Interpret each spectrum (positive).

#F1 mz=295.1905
295.190 100% C17H27O4+ (precursor)
263.165 25% C16H23O3+ (loss of CH4O)
277.180 7% C17H25O3+ (loss of H2O)
235.133 7% C14H19O3+ (loss of C3H8O)
263.129 6%
175.112 6% C12H15O+
203.107 6%
235.170 5% C15H23O2+ (loss of C2H4O2)
217.123 5% C14H17O2+ (loss of C3H10O2)
245.154 4% C16H21O2+ (loss of CH6O2)
161.096 4% C11H13O+
133.101 4% C10H13+
121.101 4% C9H13+
189.128 4% C13H17O+
Call: Composition C17H27O4+; not identified further. (p = 0.98). tR 18.7 min.

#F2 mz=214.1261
214.126 100% C11H20NOS+ (precursor)
102.001 87% C3H4NOS+
71.086 13% C5H11+ (piece *CCCCC)
57.070 11% C4H9+ (piece *CCCC)
136.120 5%
182.126 2%
158.027 2%
Call: Best structure, with high confidence: Octhilinone, CCCCCCCCn1sccc1=O (C11H19NOS, [M+H]+). (p = 0.96). tR 18.5 min.
Candidates for C11H19NOS [M+H]+, with the chance of each: 96% Octhilinone, CCCCCCCCn1sccc1=O | 4% something else

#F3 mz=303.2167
221.154 100% C14H21O2+ (loss of C2H10O3)
253.180 46% C15H25O3+ (loss of CH6O2)
203.143 37% C14H19O+
243.138 28%
179.107 25%
185.132 25% C14H17+
175.148 23% C13H19+
159.081 22% C11H11O+
133.101 20% C10H13+
271.169 20%
135.117 18% C10H15+
161.096 18% C11H13O+
271.133 17%
119.086 16% C9H11+
Call: Ion C16H31O5+, likely [M+H]+ of C16H30O5; structure open. (p = 0.91). tR 18.7 min.
Candidates for C16H30O5 [M+H]+, with the chance of each: 14% Plakortether F, CCC(CC1(C)CC(CC)C(OC)O1)C(O)CC(=O)OC | 4% dimethyl 3-hydroxytetradecanedioate, COC(=O)CCCCCCCCCCC(O)CC(=O)OC | 82% something else

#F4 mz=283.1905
149.096 100% C10H13O+
251.201 70%
121.101 44% C9H13+
135.117 42% C10H15+
121.065 41% C8H9O+
99.081 40% C6H11O+
205.195 38% C15H25+ (loss of CH2O4)
95.086 35% C7H11+
251.165 34% C15H23O3+ (loss of CH4O)
233.190 32%
269.175 30% C15H25O4+ (loss of CH2)
109.101 29% C8H13+
71.086 26% C5H11+
81.070 26% C6H9+
Call: Composition C16H27O4+; not identified further. (p = 0.92). tR 18.5 min.

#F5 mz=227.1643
149.133 100% C11H17+ (loss of C2H6O3)
195.138 64% C12H19O2+ (loss of CH4O)
109.101 60% C8H13+
153.128 51% C10H17O+ (loss of C3H6O2)
209.154 41% C13H21O2+ (loss of H2O)
135.117 37% C10H15+ (loss of C3H8O3)
121.101 34% C9H13+
107.086 33% C8H11+
177.128 33% C12H17O+ (loss of CH6O2)
191.143 30% C13H19O+ (loss of 2 H2O)
167.107 27% C10H15O2+ (loss of C3H8O)
133.101 25% C10H13+ (loss of C3H10O3)
167.143 23% C11H19O+ (loss of C2H4O2)
81.070 23% C6H9+
Call: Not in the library, but it fragments like Methyl jasmonate (CCC=CCC1C(=O)CCC1CC(=O)OC) offset by +2.0157 = +H2. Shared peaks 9, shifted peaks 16. Formula C13H22O3, [M+H]+. The scaffold is a hypothesis. tR 18.5 min.

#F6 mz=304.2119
241.144 100% C13H21O4+ (loss of C2H9NO)
255.159 48% C14H23O4+ (loss of CH7NO)
223.133 36% C13H19O3+ (loss of C2H11NO2)
205.123 23% C13H17O2+ (loss of C2H13NO3)
153.128 19% C10H17O+
177.128 17% C12H17O+
209.154 13% C13H21O2+ (loss of C2H9NO3)
195.138 12% C12H19O2+
159.117 6% C12H15+
187.112 5% C13H15O+
181.122 4%
287.185 4% C15H27O5+ (loss of NH3)
272.174 4%
227.164 4%
Call: Composition C15H30NO5+; not identified further. (p = 1.00). tR 18.6 min.

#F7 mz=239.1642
207.138 100% C13H19O2+ (loss of CH4O)
239.164 61% C14H23O3+ (precursor)
161.133 52% C12H17+ (loss of C2H6O3)
179.143 37% C12H19O+ (loss of C2H4O2)
221.154 25% C14H21O2+ (loss of H2O)
119.086 21% C9H11+
189.127 19% C13H17O+ (loss of CH6O2)
211.169 19%
179.085 16%
147.117 14% C11H15+ (loss of C3H8O3)
179.107 14% C11H15O2+ (loss of C3H8O)
133.101 12% C10H13+
121.101 10% C9H13+
165.091 10% C10H13O2+ (loss of C4H10O)
Call: Level 3: related to the [M+H]+ ion of Methyl jasmonate, CCC=CCC1C(=O)CCC1CC(=O)OC, with +CH2 (+14.0157 Da). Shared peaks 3, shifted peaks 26. Ion C14H23O3+, neutral C14H22O3. The link is tentative. tR 18.6 min.

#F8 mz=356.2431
90.055 100% C3H8NO2+
242.139 98% C12H20NO4+
189.112 55% C9H17O4+
249.185 53% C16H25O2+
282.206 46% C16H28NO3+ (loss of C3H6O2)
338.233 36% C19H32NO4+ (loss of H2O)
95.086 25% C7H11+
125.096 25% C8H13O+
267.196 21% C16H27O3+ (loss of C3H7NO2)
193.159 20% C13H21O+
123.081 18% C8H11O+
307.154 16%
175.148 16% C13H19+
107.086 15% C8H11+
Call: Ion C19H34NO5+, likely [M+H]+ of C19H33NO5; structure open. Class: Carboxylic acids and derivatives. (p = 0.90). tR 18.4 min.

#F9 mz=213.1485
135.117 100% C10H15+ (loss of C2H6O3)
121.101 84% C9H13+ (loss of C3H8O3)
95.086 84% C7H11+
149.133 83% C11H17+ (loss of CH2O2 + H2O)
107.086 77% C8H11+
81.070 70% C6H9+
83.086 67% C6H11+
181.122 64% C11H17O2+ (loss of CH4O)
93.070 63% C7H9+
69.070 57% C5H9+
109.101 48% C8H13+
163.148 47%
177.164 45%
195.138 45% C12H19O2+ (loss of H2O)
Call: Composition C12H21O3+; not identified further. (p = 1.00). tR 18.7 min.

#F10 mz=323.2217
273.185 100% C18H25O2+ (loss of CH6O2)
291.195 38% C18H27O3+ (loss of CH4O)
291.159 27%
161.096 23% C11H13O+
305.212 22% C19H29O3+ (loss of H2O)
149.096 20% C10H13O+
131.086 19% C10H11+
323.221 19% C19H31O4+ (precursor)
133.101 19% C10H13+
119.086 18% C9H11+
245.190 18% C17H25O+ (loss of C2H6O3)
203.107 15%
245.154 15% C16H21O2+ (loss of C3H10O2)
231.138 14%
Call: Composition C19H31O4+; not identified further. (p = 0.99). tR 18.5 min.

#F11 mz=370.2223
168.102 100% C9H14NO2+
222.113 63% C12H16NO3+
320.186 24% C18H26NO4+ (loss of CH6O2)
288.289 18%
161.096 17% C11H13O+
321.170 13% C18H25O5+ (loss of CH7NO)
271.170 13% C18H23O2+ (loss of CH9NO4)
173.096 12% C12H13O+
303.196 12%
203.128 11% C10H19O4+
125.096 8% C8H13O+
302.175 7% C18H24NO3+ (loss of CH8O3)
124.040 7% C6H6NO2+
290.296 6%
Call: Tentative composition C19H32NO6+. (p = 0.82). tR 18.7 min.

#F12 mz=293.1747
261.149 100% C16H21O3+ (loss of CH4O)
293.174 53% C17H25O4+ (precursor)
233.154 21% C15H21O2+ (loss of C2H4O2)
215.143 14% C15H19O+ (loss of C2H6O3)
149.060 13% C9H9O2+
109.101 11% C8H13+
275.164 10% C17H23O3+ (loss of H2O)
275.200 10%
121.101 10% C9H13+
233.118 9% C14H17O3+ (loss of C3H8O)
243.138 9% C16H19O2+ (loss of CH6O2)
159.117 9% C12H15+
261.114 9%
173.132 9% C13H17+
Call: Composition C17H25O4+; not identified further. (p = 1.00). tR 18.7 min.

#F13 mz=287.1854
177.128 100% C12H17O+
209.154 74% C13H21O2+ (loss of C2H6O3)
159.117 54% C12H15+
223.133 53% C13H19O3+ (loss of C2H8O2)
205.123 43% C13H17O2+ (loss of C2H10O3)
135.117 25% C10H15+
255.159 21% C14H23O4+ (loss of CH4O)
227.107 19%
95.086 18% C7H11+
149.133 18% C11H17+
81.070 17% C6H9+
187.112 17% C13H15O+
195.138 17% C12H19O2+ (loss of C3H8O3)
111.117 17% C8H15+
Call: Ion C15H27O5+, likely [M+H]+ of C15H26O5; structure open. (p = 0.91). tR 18.5 min.

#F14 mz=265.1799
265.180 100% C16H25O3+ (precursor)
205.122 28% C13H17O2+ (loss of C3H8O)
233.118 19%
159.117 18% C12H15+
233.154 17% C15H21O2+ (loss of CH4O)
247.169 17% C16H23O2+ (loss of H2O)
215.107 15%
135.081 14% C9H11O+
145.101 13% C11H13+
187.112 13% C13H15O+ (loss of C3H10O2)
149.096 12% C10H13O+
159.081 12%
191.107 12% C12H15O2+ (loss of C4H10O)
121.101 12% C9H13+
Call: Composition C16H25O3+; not identified further. (p = 1.00). tR 18.6 min.

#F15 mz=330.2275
263.164 100% C16H23O3+ (loss of CH9NO2)
281.175 85% C16H25O4+ (loss of CH7NO)
107.086 76% C8H11+
299.014 70%
153.091 33% C9H13O2+
235.169 26% C15H23O2+ (loss of C2H9NO3)
98.984 25%
313.030 20%
125.096 17% C8H13O+
245.154 16% C16H21O2+ (loss of CH11NO3)
135.080 13% C9H11O+
126.104 12%
151.112 11% C10H15O+
253.180 10% C15H25O3+ (loss of C2H7NO2)
Call: Ion C17H32NO5+, likely [M+NH4]+ of C17H28O5; structure open. (p = 0.94). tR 18.6 min.

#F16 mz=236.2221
107.070 100% C4H11O3+
89.060 44%
71.086 26% C5H11+
159.065 24%
205.133 16%
57.070 13% C4H9+
219.196 13% C12H27O3+ (loss of NH3)
204.111 9%
176.115 9%
122.104 7%
176.152 6%
158.105 6%
218.126 5%
162.100 5%
Call: Ion C12H30NO3+, likely [M+NH4]+ of C12H26O3; structure open. Class: Organooxygen compounds. (p = 0.96). tR 18.7 min.
Candidates for C12H26O3 [M+NH4]+, with the chance of each: 18% 2-(2-octoxyethoxy)ethanol, CCCCCCCCOCCOCCO | 82% something else

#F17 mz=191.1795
135.117 100% C10H15+ (loss of C4H8)
191.179 43% C14H23+ (precursor)
107.086 34% C8H11+ (loss of C6H12)
121.101 32% C9H13+ (loss of C5H10)
173.096 26%
145.101 25%
131.086 24%
163.112 21%
59.049 19%
93.070 18% C7H9+ (loss of C7H14)
119.086 17% C9H11+ (loss of C5H12)
135.081 16%
149.133 16% C11H17+ (loss of C3H6)
133.101 16% C10H13+ (loss of C4H10)
Call: Composition C14H23+; not identified further. (p = 1.00). tR 18.7 min.

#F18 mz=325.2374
275.201 100% C18H27O2+ (loss of CH6O2)
289.216 58% C19H29O2+ (loss of 2 H2O)
119.086 33% C9H11+
133.101 32% C10H13+
147.117 30% C11H15+
159.117 26% C12H15+
145.101 26% C11H13+
125.096 24% C8H13O+
239.180 24% C18H23+ (loss of CH10O4)
95.086 24% C7H11+
107.086 24% C8H11+
307.227 23% C19H31O3+ (loss of H2O)
121.101 23% C9H13+
149.096 21% C10H13O+
Call: Composition C19H33O4+; not identified further. (p = 1.00). tR 18.4 min.

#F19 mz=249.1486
249.149 100% C15H21O3+ (precursor)
217.123 37% C14H17O2+ (loss of CH4O)
171.117 22% C13H15+ (loss of C2H6O3)
189.127 12% C13H17O+ (loss of C2H4O2)
189.091 10% C12H13O2+ (loss of C3H8O)
147.080 8% C10H11O+
175.075 8% C11H11O2+ (loss of C4H10O)
143.086 7% C11H11+
199.112 7% C14H15O+ (loss of CH6O2)
217.086 6%
231.138 6% C15H19O2+ (loss of H2O)
161.096 6% C11H13O+ (loss of C4H8O2)
175.112 5% C12H15O+ (loss of C3H6O2)
133.101 5% C10H13+
Call: Composition C15H21O3+; not identified further. (p = 1.00). tR 18.7 min.

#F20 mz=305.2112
273.185 100% C18H25O2+ (loss of CH4O)
161.096 21% C11H13O+
245.190 18% C17H25O+ (loss of C2H4O2)
131.086 16% C10H11+
119.086 15% C9H11+
305.211 15% C19H29O3+ (precursor)
145.101 11% C11H13+
133.101 10% C10H13+
255.174 8% C18H23O+ (loss of CH6O2)
147.081 6% C10H11O+
143.086 6% C11H11+
157.101 5% C12H13+
171.117 5% C13H15+
159.117 5% C12H15+
Call: Composition C19H29O3+; not identified further. (p = 1.00). tR 18.6 min.

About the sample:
Source given for the study: environmental samples
Preparation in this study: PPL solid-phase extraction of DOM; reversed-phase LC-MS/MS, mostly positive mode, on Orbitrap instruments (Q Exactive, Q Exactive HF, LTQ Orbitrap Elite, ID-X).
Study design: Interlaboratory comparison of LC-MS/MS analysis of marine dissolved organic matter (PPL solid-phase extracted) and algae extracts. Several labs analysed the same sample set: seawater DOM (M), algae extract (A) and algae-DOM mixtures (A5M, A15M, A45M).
This injection: method: laboratory 24; extract: PPL solid-phase extraction; material: algae extract 45% in marine DOM
Project: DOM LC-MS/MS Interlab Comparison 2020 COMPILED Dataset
